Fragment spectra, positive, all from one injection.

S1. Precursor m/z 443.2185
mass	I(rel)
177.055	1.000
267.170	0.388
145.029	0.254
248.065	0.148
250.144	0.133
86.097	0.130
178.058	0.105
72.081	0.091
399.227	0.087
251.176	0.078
Assigned ions: 267.170 C14H23N2O3+, 177.055 C10H9O3+, 145.029 C9H5O2+. The ion is C24H31N2O6+. (p = 0.95). It comes off at 3.0 min.

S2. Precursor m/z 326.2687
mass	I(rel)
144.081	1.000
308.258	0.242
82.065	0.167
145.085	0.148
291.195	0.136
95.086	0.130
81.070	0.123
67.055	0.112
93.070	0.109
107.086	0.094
Fragment formulas: 308.258 C19H34NO2+, 144.081 C10H10N+, 95.086 C7H11+, 82.065 C5H8N+, 81.070 C6H9+, 67.055 C5H7+. The ion is C19H36NO3+. (p = 0.99). It comes off at 3.3 min.

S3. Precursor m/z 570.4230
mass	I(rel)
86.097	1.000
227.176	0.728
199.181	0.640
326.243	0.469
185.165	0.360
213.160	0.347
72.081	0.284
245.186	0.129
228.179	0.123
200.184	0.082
Fragment formulas: 326.243 C17H32N3O3+, 227.176 C12H23N2O2+, 199.181 C11H23N2O+, 86.097 C5H12N+. Likely formula C29H55N5O6 ([M+H]+, ion C29H56N5O6+). (p = 0.99). It comes off at 3.3 min.

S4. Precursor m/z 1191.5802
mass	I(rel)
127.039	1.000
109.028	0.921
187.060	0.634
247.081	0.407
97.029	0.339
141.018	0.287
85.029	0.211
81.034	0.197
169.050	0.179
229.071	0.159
Peaks explained: 127.039 C6H7O3+, 109.028 C6H5O2+. The ion is C57H91O26+. Likely class: Organooxygen compounds. (p = 0.98). It comes off at 3.5 min.

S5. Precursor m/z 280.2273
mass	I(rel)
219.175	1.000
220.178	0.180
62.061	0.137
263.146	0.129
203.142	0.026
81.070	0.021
Assigned ions: 219.175 C15H23O+, 62.061 C2H8NO+. Likely formula C17H29NO2 ([M+H]+, ion C17H30NO2+). Likely class: Benzene and substituted derivatives. (p = 0.96). It comes off at 3.5 min.
Candidates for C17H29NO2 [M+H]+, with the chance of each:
  2,6-ditert-butyl-4-[(2-hydroxyethylamino)methyl]phenol, CC(C)(C)c1cc(CNCCO)cc(C(C)(C)C)c1O (0.35)
  none of these (0.65)

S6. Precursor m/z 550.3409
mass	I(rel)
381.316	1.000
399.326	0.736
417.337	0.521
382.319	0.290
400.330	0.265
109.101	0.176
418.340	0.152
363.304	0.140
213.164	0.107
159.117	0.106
Fragment formulas: 399.326 C24H47O2S+, 381.316 C24H45OS+. Likely formula C27H48O8S ([M+NH4]+, ion C27H52NO8S+). Likely class: Steroids and steroid derivatives. (p = 0.96). It comes off at 3.8 min.
Candidates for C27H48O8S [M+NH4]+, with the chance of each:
  CC(CCCC(C)(O)COS(=O)(=O)O)C1CCC2C3C(O)CC4CC(O)CCC4(C)C3CC(O)C12C (0.14)
  5b-Cyprinol sulfate, CC(CCCC(CO)COS(=O)(=O)O)C1CCC2C3C(O)CC4CC(O)CCC4(C)C3CC(O)C12C (0.06)
  CC(CO)C(CCC(C)C1CCC2C3C(O)CC4CC(O)CCC4(C)C3CC(O)C12C)OS(=O)(=O)O (in silico) (0.03)
  none of these (0.77)

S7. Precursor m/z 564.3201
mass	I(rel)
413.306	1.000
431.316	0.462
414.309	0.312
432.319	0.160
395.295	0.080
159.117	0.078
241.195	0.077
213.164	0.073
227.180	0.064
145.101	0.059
Peaks explained: 431.316 C24H47O4S+, 413.306 C24H45O3S+, 395.295 C24H43O2S+. Likely formula C27H46O9S ([M+NH4]+, ion C27H50NO9S+). Likely class: Steroids and steroid derivatives. (p = 0.98). It comes off at 3.8 min.

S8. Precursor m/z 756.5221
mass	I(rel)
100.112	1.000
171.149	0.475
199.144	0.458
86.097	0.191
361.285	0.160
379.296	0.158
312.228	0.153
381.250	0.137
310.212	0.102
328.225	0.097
Fragments: 171.149 C9H19N2O+, 100.112 C6H14N+. Likely formula C37H69N7O9 ([M+H]+, ion C37H70N7O9+). Likely class: Carboxylic acids and derivatives. (p = 0.93). It comes off at 3.9 min.

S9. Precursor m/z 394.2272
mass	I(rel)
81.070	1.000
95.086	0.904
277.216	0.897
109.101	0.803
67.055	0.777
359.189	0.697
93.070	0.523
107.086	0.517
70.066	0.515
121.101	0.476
The ion is C18H36NO6S+. (p = 0.97). It comes off at 3.9 min.

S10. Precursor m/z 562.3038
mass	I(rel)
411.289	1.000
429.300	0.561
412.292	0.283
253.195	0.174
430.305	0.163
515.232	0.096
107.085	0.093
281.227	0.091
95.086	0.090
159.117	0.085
Fragments: 411.289 C24H43O3S+, 253.195 C19H25+. Likely formula C27H44O9S ([M+NH4]+, ion C27H48NO9S+). Likely class: Steroids and steroid derivatives. (p = 0.98). It comes off at 4.1 min.

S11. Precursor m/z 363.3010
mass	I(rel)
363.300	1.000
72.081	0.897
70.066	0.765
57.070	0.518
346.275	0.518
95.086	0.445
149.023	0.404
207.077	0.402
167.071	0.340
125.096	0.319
Assigned ions: 72.081 C4H10N+, 70.066 C4H8N+. Tentative composition C22H39N2O2+. (p = 0.74). It comes off at 4.1 min.

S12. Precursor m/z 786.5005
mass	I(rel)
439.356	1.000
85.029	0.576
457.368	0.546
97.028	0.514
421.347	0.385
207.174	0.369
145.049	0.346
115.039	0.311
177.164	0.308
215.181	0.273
Main product ions: 457.368 C30H49O3+, 439.356 C30H47O2+, 97.028 C5H5O2+, 85.029 C4H5O2+. Likely formula C41H68O13 ([M+NH4]+, ion C41H72NO13+). Likely class: Prenol lipids. (p = 0.98). It comes off at 4.1 min.

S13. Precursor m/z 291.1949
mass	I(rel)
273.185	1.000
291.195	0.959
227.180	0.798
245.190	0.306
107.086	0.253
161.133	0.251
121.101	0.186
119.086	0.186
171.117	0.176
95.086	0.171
Fragments: 273.185 C18H25O2+, 245.190 C17H25O+, 227.180 C17H23+, 161.133 C12H17+, 121.101 C9H13+, 107.086 C8H11+. Level 3: related to the [M+H-H2O]+ ion of 12,15-dihydroxy-7-methyl-8-oxabicyclo[11.3.0]hexadeca-2,10-dien-9-one, CC1CCCC=CC2CC(O)CC2C(O)C=CC(=O)O1, with +C2H4 (+28.0313 Da). That gives C18H27O3+. The scaffold is a hypothesis. It comes off at 4.4 min.

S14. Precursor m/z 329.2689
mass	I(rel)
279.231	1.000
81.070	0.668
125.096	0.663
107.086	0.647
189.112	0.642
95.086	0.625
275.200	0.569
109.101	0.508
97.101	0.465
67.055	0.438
Fragments: 279.231 C18H31O2+, 125.096 C8H13O+, 109.101 C8H13+, 107.086 C8H11+, 95.086 C7H11+, 81.070 C6H9+. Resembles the [M+H]+ spectrum of FA 18:1;O2 (m/z 315.2530); the precursor differs by +CH2. That gives C19H36O4 ([M+H]+). The scaffold is a hypothesis. It comes off at 4.4 min.

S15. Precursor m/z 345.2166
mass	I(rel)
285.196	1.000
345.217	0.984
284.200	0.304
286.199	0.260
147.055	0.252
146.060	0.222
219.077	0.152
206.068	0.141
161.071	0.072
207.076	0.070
Likely formula C20H28N2O3 ([M+H]+, ion C20H29N2O3+). (p = 0.85). It comes off at 4.4 min.

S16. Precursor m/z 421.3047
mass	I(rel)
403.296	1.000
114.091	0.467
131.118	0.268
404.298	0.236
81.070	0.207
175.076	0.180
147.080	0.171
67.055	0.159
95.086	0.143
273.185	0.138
Peaks explained: 403.296 C24H39N2O3+, 175.076 C11H11O2+, 147.080 C10H11O+, 131.118 C6H15N2O+, 114.091 C6H12NO+, 81.070 C6H9+. Likely formula C24H40N2O4 ([M+H]+, ion C24H41N2O4+). (p = 0.82). It comes off at 4.6 min.

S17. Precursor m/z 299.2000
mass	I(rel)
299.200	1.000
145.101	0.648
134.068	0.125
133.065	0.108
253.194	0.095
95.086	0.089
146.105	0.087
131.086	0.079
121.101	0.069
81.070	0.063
Main product ions: 145.101 C11H13+, 133.065 C9H9O+. The ion is C20H27O2+. (p = 1.00). It comes off at 4.6 min.
Candidates, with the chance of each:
  CC(C)(O)c1ccc2c(c1)CCC1C(C)(C(=O)O)CCCC21C as [M+H-H2O]+ (0.30)
  C=C(C)c1ccc2c(c1)CCC1C(C)(C(=O)O)CCCC21C as [M+H]+ (0.13)
  C=CCc1ccc2c(c1)CCC1C(C)(C(=O)O)CCCC21C as [M+H]+ (0.07)
  C=Cc1c(C)ccc2c1CCC1C(C)(C(=O)O)CCCC21C as [M+H]+ (in silico) (0.04)
  none of these (0.46)

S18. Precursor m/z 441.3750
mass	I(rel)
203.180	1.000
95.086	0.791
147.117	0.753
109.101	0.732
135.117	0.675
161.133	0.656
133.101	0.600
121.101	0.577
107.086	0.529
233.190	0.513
Fragment formulas: 203.180 C15H23+, 161.133 C12H17+, 147.117 C11H15+, 135.117 C10H15+, 109.101 C8H13+, 95.086 C7H11+. The ion is C30H49O2+. Likely class: Prenol lipids. (p = 1.00). It comes off at 4.7 min.

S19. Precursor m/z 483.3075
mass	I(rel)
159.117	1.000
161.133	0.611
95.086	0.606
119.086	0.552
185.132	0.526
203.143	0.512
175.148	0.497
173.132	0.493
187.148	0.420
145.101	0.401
Main product ions: 203.143 C14H19O+, 185.132 C14H17+, 161.133 C12H17+, 159.117 C12H15+, 119.086 C9H11+, 95.086 C7H11+. The ion is C30H43O5+. (p = 0.99). It comes off at 4.7 min.

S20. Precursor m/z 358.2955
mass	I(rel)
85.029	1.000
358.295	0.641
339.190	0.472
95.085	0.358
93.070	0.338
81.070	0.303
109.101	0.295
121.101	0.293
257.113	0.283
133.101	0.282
Assigned ions: 121.101 C9H13+, 109.101 C8H13+, 95.085 C7H11+, 93.070 C7H9+, 85.029 C4H5O2+, 81.070 C6H9+. Level 3: CAR 13:0 | C20H39NO4 | [M+H]+. It comes off at 4.8 min.

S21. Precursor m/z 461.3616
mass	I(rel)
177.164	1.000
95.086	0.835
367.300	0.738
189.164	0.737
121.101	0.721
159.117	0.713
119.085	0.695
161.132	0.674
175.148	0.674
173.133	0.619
Fragment formulas: 367.300 C26H39O+, 189.164 C14H21+, 177.164 C13H21+, 159.117 C12H15+, 121.101 C9H13+, 95.086 C7H11+. The ion is C29H49O4+. (p = 1.00). It comes off at 4.9 min.

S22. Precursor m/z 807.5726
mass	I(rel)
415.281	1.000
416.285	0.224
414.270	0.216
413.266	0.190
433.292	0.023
The ion is C48H80NaO8+. Likely class: Steroids and steroid derivatives. (p = 1.00). It comes off at 5.0 min.

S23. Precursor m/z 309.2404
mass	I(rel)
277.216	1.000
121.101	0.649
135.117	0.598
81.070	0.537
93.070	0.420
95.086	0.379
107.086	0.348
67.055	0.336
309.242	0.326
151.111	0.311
Assigned ions: 277.216 C18H29O2+, 135.117 C10H15+, 121.101 C9H13+. Level 3: related to FA 18:3;O, with +CH2 (+14.0157 Da). Ion C19H33O3+, neutral C19H32O3. Most simply one more CH2 (methylated form or homolog), position undetermined. Treat the relationship as a lead only. It comes off at 5.0 min.

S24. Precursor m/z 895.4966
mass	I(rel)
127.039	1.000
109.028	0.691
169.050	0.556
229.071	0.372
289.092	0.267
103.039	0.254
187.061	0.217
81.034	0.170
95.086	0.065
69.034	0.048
Fragment formulas: 169.050 C8H9O4+, 127.039 C6H7O3+, 109.028 C6H5O2+. The ion is C47H75O16+. (p = 0.96). It comes off at 5.0 min.

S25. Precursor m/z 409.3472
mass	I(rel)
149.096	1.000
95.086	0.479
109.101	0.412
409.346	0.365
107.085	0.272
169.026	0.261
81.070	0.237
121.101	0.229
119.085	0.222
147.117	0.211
Main product ions: 149.096 C10H13O+, 109.101 C8H13+, 95.086 C7H11+. Tentative composition C29H45O+. (p = 0.74). It comes off at 5.1 min.

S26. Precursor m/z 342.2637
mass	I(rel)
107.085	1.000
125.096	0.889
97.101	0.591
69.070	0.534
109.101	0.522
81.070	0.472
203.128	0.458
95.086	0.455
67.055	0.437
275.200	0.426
Assigned ions: 125.096 C8H13O+, 107.085 C8H11+, 97.101 C7H13+, 69.070 C5H9+. Likely formula C19H32O4 ([M+NH4]+, ion C19H36NO4+). (p = 0.92). It comes off at 5.1 min.

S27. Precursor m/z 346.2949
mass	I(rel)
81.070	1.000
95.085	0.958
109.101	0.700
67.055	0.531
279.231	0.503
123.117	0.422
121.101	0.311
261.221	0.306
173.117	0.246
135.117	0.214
Fragments: 109.101 C8H13+, 95.085 C7H11+, 81.070 C6H9+, 67.055 C5H7+. Likely formula C19H36O4 ([M+NH4]+, ion C19H40NO4+). (p = 0.94). It comes off at 5.2 min.

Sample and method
Organism or sample type: Mus musculus
Instrument: Q Exactive
Preparation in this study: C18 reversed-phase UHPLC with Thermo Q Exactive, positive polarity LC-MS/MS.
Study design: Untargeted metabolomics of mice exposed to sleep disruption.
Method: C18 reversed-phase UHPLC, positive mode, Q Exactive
Treatment: sleep disruption (group not specified)
Strain: C57BL/6N
Title: ONR MouseStudy
Tags: Sleep disruption
MassIVE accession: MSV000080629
